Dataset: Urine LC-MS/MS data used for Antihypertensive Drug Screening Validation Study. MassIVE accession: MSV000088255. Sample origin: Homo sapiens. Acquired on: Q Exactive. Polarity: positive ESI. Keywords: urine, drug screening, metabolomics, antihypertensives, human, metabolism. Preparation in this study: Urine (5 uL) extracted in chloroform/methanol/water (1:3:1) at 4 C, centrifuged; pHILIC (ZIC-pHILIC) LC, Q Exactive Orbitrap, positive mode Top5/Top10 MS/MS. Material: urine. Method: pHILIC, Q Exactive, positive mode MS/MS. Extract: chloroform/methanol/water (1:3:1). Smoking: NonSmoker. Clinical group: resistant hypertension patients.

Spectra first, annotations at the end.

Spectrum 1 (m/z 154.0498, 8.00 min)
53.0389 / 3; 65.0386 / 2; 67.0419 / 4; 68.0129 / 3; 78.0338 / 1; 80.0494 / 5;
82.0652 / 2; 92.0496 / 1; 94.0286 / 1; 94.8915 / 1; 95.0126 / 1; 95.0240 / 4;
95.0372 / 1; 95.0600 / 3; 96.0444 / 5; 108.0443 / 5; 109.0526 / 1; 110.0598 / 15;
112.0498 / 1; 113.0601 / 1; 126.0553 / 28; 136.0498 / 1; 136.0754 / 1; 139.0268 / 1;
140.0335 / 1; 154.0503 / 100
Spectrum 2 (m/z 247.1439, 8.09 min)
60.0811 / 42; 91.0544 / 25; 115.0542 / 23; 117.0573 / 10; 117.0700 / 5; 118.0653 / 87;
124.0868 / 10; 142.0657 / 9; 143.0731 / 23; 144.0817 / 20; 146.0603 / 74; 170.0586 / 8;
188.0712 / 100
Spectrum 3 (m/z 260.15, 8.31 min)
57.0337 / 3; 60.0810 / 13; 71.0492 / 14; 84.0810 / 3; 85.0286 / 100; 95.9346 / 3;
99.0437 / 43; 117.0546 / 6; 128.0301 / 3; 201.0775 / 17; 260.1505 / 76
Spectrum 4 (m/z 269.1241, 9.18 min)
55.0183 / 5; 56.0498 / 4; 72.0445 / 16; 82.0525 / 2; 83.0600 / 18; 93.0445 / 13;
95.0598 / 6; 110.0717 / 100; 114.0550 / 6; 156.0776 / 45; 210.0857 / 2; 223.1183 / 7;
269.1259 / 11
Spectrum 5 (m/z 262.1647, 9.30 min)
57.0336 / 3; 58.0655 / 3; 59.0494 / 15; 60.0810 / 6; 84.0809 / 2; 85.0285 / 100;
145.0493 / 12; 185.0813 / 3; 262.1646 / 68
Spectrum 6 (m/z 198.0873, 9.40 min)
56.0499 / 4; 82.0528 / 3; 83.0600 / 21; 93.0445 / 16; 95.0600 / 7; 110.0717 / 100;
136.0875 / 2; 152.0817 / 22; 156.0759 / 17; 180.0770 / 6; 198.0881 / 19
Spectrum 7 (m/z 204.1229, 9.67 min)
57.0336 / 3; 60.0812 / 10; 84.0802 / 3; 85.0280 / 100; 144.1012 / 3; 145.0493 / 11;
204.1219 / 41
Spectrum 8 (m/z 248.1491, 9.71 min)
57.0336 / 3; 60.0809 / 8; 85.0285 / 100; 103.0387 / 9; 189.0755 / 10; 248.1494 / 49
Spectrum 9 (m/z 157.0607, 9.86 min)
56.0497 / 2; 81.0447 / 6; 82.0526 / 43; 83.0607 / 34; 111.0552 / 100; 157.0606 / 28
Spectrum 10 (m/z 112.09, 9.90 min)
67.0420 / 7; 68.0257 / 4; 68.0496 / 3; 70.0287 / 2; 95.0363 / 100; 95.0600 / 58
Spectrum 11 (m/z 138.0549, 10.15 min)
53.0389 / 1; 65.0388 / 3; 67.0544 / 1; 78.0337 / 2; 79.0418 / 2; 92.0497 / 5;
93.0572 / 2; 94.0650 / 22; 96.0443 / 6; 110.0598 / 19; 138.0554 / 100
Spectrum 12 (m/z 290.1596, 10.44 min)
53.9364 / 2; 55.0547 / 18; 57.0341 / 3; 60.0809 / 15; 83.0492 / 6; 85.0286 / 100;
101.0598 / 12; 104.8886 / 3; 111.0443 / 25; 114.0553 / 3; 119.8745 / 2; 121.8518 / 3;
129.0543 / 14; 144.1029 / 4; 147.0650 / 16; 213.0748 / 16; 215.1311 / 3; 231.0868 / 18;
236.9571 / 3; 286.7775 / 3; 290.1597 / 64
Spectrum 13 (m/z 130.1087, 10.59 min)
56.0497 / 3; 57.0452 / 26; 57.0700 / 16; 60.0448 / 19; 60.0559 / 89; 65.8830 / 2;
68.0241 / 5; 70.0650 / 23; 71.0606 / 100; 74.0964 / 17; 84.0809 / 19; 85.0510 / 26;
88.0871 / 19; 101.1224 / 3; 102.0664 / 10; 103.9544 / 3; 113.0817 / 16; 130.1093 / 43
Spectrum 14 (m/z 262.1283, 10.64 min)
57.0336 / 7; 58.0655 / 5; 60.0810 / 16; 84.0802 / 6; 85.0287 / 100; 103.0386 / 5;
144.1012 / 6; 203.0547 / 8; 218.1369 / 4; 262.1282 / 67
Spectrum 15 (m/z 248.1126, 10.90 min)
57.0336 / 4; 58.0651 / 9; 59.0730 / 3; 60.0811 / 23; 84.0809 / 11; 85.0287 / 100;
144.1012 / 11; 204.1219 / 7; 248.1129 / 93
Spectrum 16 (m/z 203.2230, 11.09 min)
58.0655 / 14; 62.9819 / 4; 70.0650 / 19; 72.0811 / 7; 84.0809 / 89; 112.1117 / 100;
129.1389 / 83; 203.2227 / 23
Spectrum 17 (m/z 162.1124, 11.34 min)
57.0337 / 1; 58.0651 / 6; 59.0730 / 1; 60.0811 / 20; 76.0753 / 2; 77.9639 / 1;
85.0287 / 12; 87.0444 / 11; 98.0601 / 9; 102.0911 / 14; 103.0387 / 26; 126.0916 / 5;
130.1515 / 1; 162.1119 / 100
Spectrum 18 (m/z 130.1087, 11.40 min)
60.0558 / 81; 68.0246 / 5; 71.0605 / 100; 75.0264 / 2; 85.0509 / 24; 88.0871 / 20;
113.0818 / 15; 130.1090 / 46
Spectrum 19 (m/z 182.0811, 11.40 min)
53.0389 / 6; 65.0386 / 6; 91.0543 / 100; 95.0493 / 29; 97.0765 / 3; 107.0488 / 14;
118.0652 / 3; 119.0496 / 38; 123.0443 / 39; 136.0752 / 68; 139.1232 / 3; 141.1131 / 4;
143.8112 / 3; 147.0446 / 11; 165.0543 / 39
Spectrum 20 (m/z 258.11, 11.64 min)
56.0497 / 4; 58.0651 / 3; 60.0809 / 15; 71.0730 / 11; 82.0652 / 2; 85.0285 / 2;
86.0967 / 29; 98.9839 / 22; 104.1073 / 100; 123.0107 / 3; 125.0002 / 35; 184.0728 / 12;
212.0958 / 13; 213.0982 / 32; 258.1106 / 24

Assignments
1 (154.0498): C7H7NO3, seen as [M+H]+. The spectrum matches 1-Methyl-6-oxo-1,6-dihydropyridine-3-carboxylic acid, Cn1cc(C(=O)O)ccc1=O (MSI level 2).
Peak formulas, by exact mass: 53.0389 = C4H5+ (C3H3NO3 lost); 65.0386 = C5H5+ (C2H3NO3 lost); 78.0338 = C5H4N+ (C2H4O3 lost); 80.0494 = C5H6N+ (C2H2O3 lost); 82.0652 = C5H8N+ (C2O3 lost); 96.0444 = C5H6NO+ (C2H2O2 lost); 108.0443 = C6H6NO+ (CH2O2 lost); 110.0598 = C6H8NO+ (CO2 lost); 126.0553 = C6H8NO2+ (CO lost); 140.0335 = C6H6NO3+ (CH2 lost); 154.0503 = C7H8NO3+ precursor
2 (247.1439): C14H19N2O2, seen as [M]+. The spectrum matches Hypaphorine, C[N+](C)(C)C(Cc1c[nH]c2ccccc12)C(=O)O (MSI level 2). (Organic acids and derivatives > Carboxylic acids and derivatives).
Peak formulas, by exact mass: 60.0811 = C3H10N+ protonated trimethylamine; 91.0544 = C7H7+ (C7H12N2O2 lost); 115.0542 = C9H7+ (C5H12N2O2 lost); 117.0573 = C8H7N+•; 117.0700 = C9H9+ (C5H10N2O2 lost); 118.0653 = C8H8N+ from *c1c[nH]c2ccccc12; 142.0657 = C10H8N+ (C4H11NO2 lost); 143.0731 = C10H9N+•; 144.0817 = C10H10N+ (C4H9NO2 lost); 146.0603 = C9H8NO+ (C5H11NO lost); 188.0712 = C11H10NO2+ from *C(Cc1c[nH]c2ccccc12)C(=O)O
3 (260.1500): acylcarnitine; CAR 5:1;O; C12H21NO5; [M+H]+.
Peak formulas, by exact mass: 60.0810 = C3H10N+; 71.0492 = C4H7O+ (C8H15NO4 lost); 85.0286 = C4H5O2+ (C8H17NO3 lost); 99.0437 = C5H7O2+ (C7H15NO3 lost); 117.0546 = C5H9O3+ (C7H13NO2 lost); 260.1505 = C12H22NO5+ precursor
4 (269.1241): C11H16N4O4, seen as [M+H]+. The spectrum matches N-Acetyl-L-carnosine, C(Cc1cnc[nH]1)(NC(=O)CCNC(C)=O)C(=O)O (MSI level 2). (Organic acids and derivatives > Peptidomimetics).
Peak formulas, by exact mass: 55.0183 = C3H3O+; 56.0498 = C3H6N+; 72.0445 = C3H6NO+ (C8H11N3O3 lost); 83.0600 = C4H7N2+ from *Cc1cnc[nH]1; 93.0445 = C5H5N2+ (C6H12N2O4 lost); 95.0598 = C5H7N2+ (C6H10N2O4 lost); 110.0717 = C5H8N3+ histidine immonium; 114.0550 = C5H8NO2+ from *C(=O)CCNC(C)=O; 156.0776 = C6H10N3O2+ from *NC(Cc1cnc[nH]1)C(=O)O; 223.1183 = C10H15N4O2+ (CH2O2 lost); 269.1259 = C11H17N4O4+ precursor
5 (262.1647): [M+H]+ of CAR 5:0;O, C12H23NO5 (rule-based lipid annotation).
Peak formulas, by exact mass: 59.0494 = C3H7O+; 60.0810 = C3H10N+; 85.0285 = C4H5O2+ (C8H19NO3 lost); 145.0493 = C6H9O4+ (C6H15NO lost); 262.1646 = C12H24NO5+ precursor
6 (198.0873): [M+H]+, C8H11N3O3, CC(=O)NC(Cc1cnc[nH]1)C(=O)O, N-Acetylhistidine [level 2]. (Organic acids and derivatives / Carboxylic acids and derivatives).
Peak formulas, by exact mass: 56.0499 = C3H6N+ (C5H6N2O3 lost); 83.0600 = C4H7N2+ from *Cc1cnc[nH]1; 93.0445 = C5H5N2+ (C3H7NO3 lost); 95.0600 = C5H7N2+ (C3H5NO3 lost); 110.0717 = C5H8N3+ histidine immonium; 152.0817 = C7H10N3O+ (CH2O2 lost); 156.0759 = C6H10N3O2+ (C2H2O lost); 180.0770 = C8H10N3O2+ (H2O lost); 198.0881 = C8H12N3O3+ precursor
7 (204.1229): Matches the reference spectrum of Acetylcarnitine. Formula C9H17NO4, ion [M+H]+, structure CC(=O)OC(CC(=O)[O-])C[N+](C)(C)C. Belongs to Lipids and lipid-like molecules > Fatty Acyls.
Peak formulas, by exact mass: 57.0336 = C3H5O+ (C6H13NO3 lost); 60.0812 = C3H10N+ protonated trimethylamine; 84.0802 = C5H10N+ (C4H8O4 lost); 85.0280 = C4H5O2+ acylcarnitine marker; 144.1012 = C7H14NO2+ (C2H4O2 lost); 145.0493 = C6H9O4+ (C3H9N lost); 204.1219 = C9H18NO4+ precursor
8 (248.1491): CAR 4:0;O, C11H21NO5, [M+H]+ (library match).
Peak formulas, by exact mass: 60.0809 = C3H10N+ (C8H12O5 lost); 85.0285 = C4H5O2+ (C7H17NO3 lost); 103.0387 = C4H7O3+ (C7H15NO2 lost); 189.0755 = C8H13O5+ (C3H9N lost); 248.1494 = C11H22NO5+ precursor
9 (157.0607): No annotation.
10 (112.0900): No confident match or formula.
11 (138.0549): Putatively Trigonelline (C7H7NO2, [M+H]+): C(=O)([O-])c1ccc[n+](C)c1. Belongs to Pyridines and derivatives.
Peak formulas, by exact mass: 53.0389 = C4H5+ (C3H3NO2 lost); 65.0388 = C5H5+ (C2H3NO2 lost); 67.0544 = C5H7+ (C2HNO2 lost); 78.0337 = C5H4N+ (C2H4O2 lost); 92.0497 = C6H6N+ (CH2O2 lost); 93.0572 = C6H7N+•; 94.0650 = C6H8N+ (CO2 lost); 96.0443 = C5H6NO+ (C2H2O lost); 110.0598 = C6H8NO+ (CO lost); 138.0554 = C7H8NO2+ precursor
12 (290.1596): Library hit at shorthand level: CAR 6:1;O2 | C13H23NO6 | [M+H]+. Only the carbons, unsaturation and extra oxygens of the chain are known. Compound class: acylcarnitine.
Peak formulas, by exact mass: 55.0547 = C4H7+; 57.0341 = C3H5O+; 60.0809 = C3H10N+; 83.0492 = C5H7O+; 85.0286 = C4H5O2+; 101.0598 = C5H9O2+ (C8H15NO4 lost); 111.0443 = C6H7O2+ (C7H17NO4 lost); 129.0543 = C6H9O3+ (C7H15NO3 lost); 144.1029 = C7H14NO2+ (C6H10O4 lost); 231.0868 = C10H15O6+ (C3H9N lost); 290.1597 = C13H24NO6+ precursor
13 (130.1087): Best formula C4H11N5 as [M+H]+; not identified further.
Peak formulas, by exact mass: 57.0452 = C2H5N2+ (C2H7N3 lost); 71.0606 = C3H7N2+ (CH5N3 lost); 88.0871 = C3H10N3+ (CH2N2 lost); 113.0817 = C4H9N4+ (NH3 lost); 130.1093 = C4H12N5+ precursor
14 (262.1283): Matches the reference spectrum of CAR 4:1;O2: C11H19NO6, ion [M+H]+.
Peak formulas, by exact mass: 57.0336 = C3H5O+; 60.0810 = C3H10N+; 85.0287 = C4H5O2+ (C7H15NO4 lost); 103.0386 = C4H7O3+ (C7H13NO3 lost); 144.1012 = C7H14NO2+ (C4H6O4 lost); 203.0547 = C8H11O6+ (C3H9N lost); 262.1282 = C11H20NO6+ precursor
15 (248.1126): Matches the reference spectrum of Malonylcarnitine. Formula C10H17NO6, ion [M+H]+, structure C(CC(=O)[O-])(C[N+](C)(C)C)OC(=O)CC(=O)O. Class: Lipids and lipid-like molecules / Fatty Acyls.
Peak formulas, by exact mass: 57.0336 = C3H5O+ (C7H13NO5 lost); 58.0651 = C3H8N+ dimethyliminium; 60.0811 = C3H10N+ protonated trimethylamine; 85.0287 = C4H5O2+ acylcarnitine marker; 144.1012 = C7H14NO2+ from *C(CC(=O)[O-])C[N+](C)(C)C; 248.1129 = C10H18NO6+ precursor
16 (203.2230): Neutral formula C10H26N4 ([M+H]+); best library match Spermine, SMILES C(CN)CNCCCCNCCCN.
Peak formulas, by exact mass: 58.0655 = C3H8N+ (C7H19N3 lost); 70.0650 = C4H8N+ (C6H19N3 lost); 72.0811 = C4H10N+ (C6H17N3 lost); 84.0809 = C5H10N+ (C5H17N3 lost); 129.1389 = C7H17N2+ from *CCCCNCCCN; 203.2227 = C10H27N4+ precursor
17 (162.1124): Tentative: Carnitine (C7H15NO3, [M+H]+), C[N+](C)(C)CC(O)CC(=O)[O-], or a close isomer.
Peak formulas, by exact mass: 57.0337 = C3H5O+ (C4H11NO2 lost); 58.0651 = C3H8N+ (C4H8O3 lost); 60.0811 = C3H10N+ (C4H6O3 lost); 85.0287 = C4H5O2+ (C3H11NO lost); 102.0911 = C5H12NO+ (C2H4O2 lost); 103.0387 = C4H7O3+ (C3H9N lost); 162.1119 = C7H16NO3+ precursor
18 (130.1087): Formula only (level 4): C4H11N5, [M+H]+.
Peak formulas, by exact mass: 71.0605 = C3H7N2+ (CH5N3 lost); 88.0871 = C3H10N3+ (CH2N2 lost); 113.0818 = C4H9N4+ (NH3 lost); 130.1090 = C4H12N5+ precursor
19 (182.0811): Putatively Tyrosine (C9H11NO3, [M+H]+): NC(Cc1ccc(O)cc1)C(=O)O. (Carboxylic acids and derivatives).
Peak formulas, by exact mass: 65.0386 = C5H5+ (C4H7NO3 lost); 91.0543 = C7H7+ benzyl/tropylium; 95.0493 = C6H7O+ from *c1ccc(O)cc1; 107.0488 = C7H7O+ hydroxybenzyl; 118.0652 = C8H8N+ (CH2O2 + H2O lost); 119.0496 = C8H7O+ (CH5NO2 lost); 123.0443 = C7H7O2+ (C2H5NO lost); 136.0752 = C8H10NO+ tyrosine immonium; 147.0446 = C9H7O2+ (H2O + NH3 lost); 165.0543 = C9H9O3+ (NH3 lost)
20 (258.1100): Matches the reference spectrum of Glycero-3-phosphocholine. Formula C8H20NO6P, ion [M+H]+, structure [N+](C)(C)(C)CCOP(=O)([O-])OCC(O)CO. Belongs to Lipids and lipid-like molecules > Glycerophospholipids.
Peak formulas, by exact mass: 56.0497 = C3H6N+; 58.0651 = C3H8N+; 60.0809 = C3H10N+ (C5H11O6P lost); 86.0967 = C5H12N+ (C3H9O6P lost); 98.9839 = H4O4P+ (C8H17NO2 lost); 104.1073 = C5H14NO+ (C3H7O5P lost); 125.0002 = C2H6O4P+ (C6H15NO2 lost); 184.0728 = C5H15NO4P+ (C3H6O2 lost); 258.1106 = C8H21NO6P+ precursor
